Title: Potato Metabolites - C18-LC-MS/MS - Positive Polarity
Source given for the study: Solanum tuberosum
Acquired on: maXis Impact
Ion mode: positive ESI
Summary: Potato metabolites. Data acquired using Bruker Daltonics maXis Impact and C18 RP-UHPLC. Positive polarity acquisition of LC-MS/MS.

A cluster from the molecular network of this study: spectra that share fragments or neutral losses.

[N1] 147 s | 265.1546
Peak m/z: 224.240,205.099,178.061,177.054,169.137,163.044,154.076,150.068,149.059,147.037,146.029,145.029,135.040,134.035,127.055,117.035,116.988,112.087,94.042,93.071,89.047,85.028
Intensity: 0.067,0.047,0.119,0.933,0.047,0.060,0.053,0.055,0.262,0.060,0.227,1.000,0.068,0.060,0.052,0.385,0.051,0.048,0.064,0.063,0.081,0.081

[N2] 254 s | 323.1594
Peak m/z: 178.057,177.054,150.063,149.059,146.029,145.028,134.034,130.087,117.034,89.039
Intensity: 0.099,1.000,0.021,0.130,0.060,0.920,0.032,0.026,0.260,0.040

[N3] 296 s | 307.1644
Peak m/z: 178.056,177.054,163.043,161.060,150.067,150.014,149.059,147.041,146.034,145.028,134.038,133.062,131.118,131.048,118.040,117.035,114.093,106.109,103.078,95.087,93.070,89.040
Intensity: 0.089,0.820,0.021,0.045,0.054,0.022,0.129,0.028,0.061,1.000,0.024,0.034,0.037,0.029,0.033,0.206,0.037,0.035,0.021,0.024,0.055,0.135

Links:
N3 to N2: +15.995, +O
N1 to N2: +58.005, +C2H2O2

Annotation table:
N3: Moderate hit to N-(4-acetamidobutyl)-3-(4-hydroxy-3-methoxyphenyl)prop-2-enamide, COc1cc(C=CC(=O)NCCCCNC(C)=O)ccc1O; C16H22N2O4 as [M+H]+. The formula is firmer than the structure. Belongs to Phenylpropanoids and polyketides > Cinnamic acids and derivatives.
N2: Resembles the [M+H]+ spectrum of N-(4-acetamidobutyl)-3-(4-hydroxy-3-methoxyphenyl)prop-2-enamide (COc1cc(C=CC(=O)NCCCCNC(C)=O)ccc1O, m/z 307.1652); the precursor differs by +O. Formula C16H22N2O5, [M+H]+. Likely change: an extra oxygen (hydroxylated or oxidized form).
N1: [M+H]+ of C14H20N2O3: Feruloylputrescine, COc1cc(C=CC(=O)NCCCCN)ccc1O, or an isomer much like it. Class: Cinnamic acids and derivatives. Estimated probability 0.93.
